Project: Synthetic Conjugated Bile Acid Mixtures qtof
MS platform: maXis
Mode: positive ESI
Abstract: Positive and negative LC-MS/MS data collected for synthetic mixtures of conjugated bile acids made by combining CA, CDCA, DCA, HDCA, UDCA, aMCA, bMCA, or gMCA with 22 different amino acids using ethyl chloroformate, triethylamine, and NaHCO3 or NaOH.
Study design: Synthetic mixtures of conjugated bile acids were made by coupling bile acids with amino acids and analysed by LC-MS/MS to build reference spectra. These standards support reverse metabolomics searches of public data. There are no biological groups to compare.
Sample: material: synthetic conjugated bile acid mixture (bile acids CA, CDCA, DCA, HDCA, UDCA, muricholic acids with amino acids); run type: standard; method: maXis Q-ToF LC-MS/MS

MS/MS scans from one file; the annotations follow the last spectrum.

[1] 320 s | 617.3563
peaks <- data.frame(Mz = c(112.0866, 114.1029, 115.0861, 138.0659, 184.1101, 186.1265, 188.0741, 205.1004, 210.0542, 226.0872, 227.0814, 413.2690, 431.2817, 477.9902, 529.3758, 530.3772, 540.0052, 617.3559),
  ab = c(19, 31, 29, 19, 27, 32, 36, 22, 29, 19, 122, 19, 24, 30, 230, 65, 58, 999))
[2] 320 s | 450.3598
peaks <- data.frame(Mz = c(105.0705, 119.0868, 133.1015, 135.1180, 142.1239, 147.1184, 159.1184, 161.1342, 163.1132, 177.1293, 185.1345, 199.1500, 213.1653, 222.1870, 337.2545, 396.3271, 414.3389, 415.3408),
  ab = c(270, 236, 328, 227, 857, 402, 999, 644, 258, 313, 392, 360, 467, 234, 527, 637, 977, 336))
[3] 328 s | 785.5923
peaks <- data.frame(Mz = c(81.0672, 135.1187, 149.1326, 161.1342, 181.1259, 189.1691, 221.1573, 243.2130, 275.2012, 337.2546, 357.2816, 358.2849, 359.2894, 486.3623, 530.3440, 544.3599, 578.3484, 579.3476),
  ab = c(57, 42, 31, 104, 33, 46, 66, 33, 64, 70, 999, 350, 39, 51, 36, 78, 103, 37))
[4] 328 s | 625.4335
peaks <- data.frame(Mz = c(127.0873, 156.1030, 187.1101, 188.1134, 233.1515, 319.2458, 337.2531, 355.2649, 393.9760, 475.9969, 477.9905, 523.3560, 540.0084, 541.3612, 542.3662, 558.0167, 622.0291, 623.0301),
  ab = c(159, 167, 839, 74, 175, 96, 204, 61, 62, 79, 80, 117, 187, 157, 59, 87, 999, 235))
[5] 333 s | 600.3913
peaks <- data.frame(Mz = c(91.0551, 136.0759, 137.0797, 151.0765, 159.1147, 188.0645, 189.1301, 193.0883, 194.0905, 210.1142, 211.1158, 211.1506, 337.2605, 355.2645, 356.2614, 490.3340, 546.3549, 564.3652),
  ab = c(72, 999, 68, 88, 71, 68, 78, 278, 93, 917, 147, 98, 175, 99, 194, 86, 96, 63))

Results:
1 (617.3563): Ion C35H50N2NaO6+, likely [M+Na]+ of C35H50N2O6; structure open.
Peak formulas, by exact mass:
115.0861: C5H11N2O+
184.1101: C11H15NNa+
186.1265: C11H17NNa+
210.0542: C11H9NNaO2+
226.0872: C14H12NO2+
529.3758: C33H50N2NaO2+ loss of C2O4
617.3559: C35H50N2NaO6+ precursor
Chance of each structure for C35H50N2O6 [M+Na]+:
0.09 CC(CCC(=O)O)C1CCC2C3C(O)CC4CC(NC(Cc5c[nH]c6ccccc56)C(=O)O)CCC4(C)C3CC(O)C12C
0.04 Trp-bMCA, CC(CCC(=O)NC(Cc1c[nH]c2ccccc12)C(=O)O)C1CCC2C3C(O)C(O)C4CC(O)CCC4(C)C3CCC12C (in silico)
0.87 something else
2 (450.3598): Composition C27H48NO4+; not identified further. Likely class: Steroids and steroid derivatives. Confidence 1.00.
Peak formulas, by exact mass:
105.0705: C8H9+
119.0868: C9H11+
133.1015: C10H13+
135.1180: C10H15+
142.1239: C8H16NO+
147.1184: C11H15+
159.1184: C12H15+
161.1342: C12H17+
163.1132: C11H15O+
177.1293: C12H17O+
185.1345: C14H17+
199.1500: C15H19+
213.1653: C16H21+
222.1870: C14H24NO+
337.2545: C24H33O+
396.3271: C27H42NO+ loss of 3 H2O
414.3389: C27H44NO2+ loss of 2 H2O
3 (785.5923): Composition C48H81O8+; not identified further.
Peak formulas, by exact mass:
135.1187: C10H15+
161.1342: C12H17+
275.2012: C18H27O2+
337.2546: C24H33O+
357.2816: C24H37O2+
4 (625.4335): Unknown.
5 (600.3913): Ion C35H54NO7+, likely [M+H]+ of C35H53NO7; structure open. Confidence 0.80.
Peak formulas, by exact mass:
91.0551: C7H7+
136.0759: C8H10NO+
151.0765: C9H11O2+
193.0883: C11H13O3+
210.1142: C11H16NO3+
211.1506: C16H19+
337.2605: C17H37O6+
355.2645: C24H35O2+
356.2614: C23H34NO2+
490.3340: C32H44NO3+
Chance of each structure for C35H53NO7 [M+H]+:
0.39 COC(=O)C(Cc1ccc(OC)cc1)NC(=O)CCC(C)C1CCC2C3C(O)CC4CC(O)CCC4(C)C3CC(O)C12C
0.61 something else
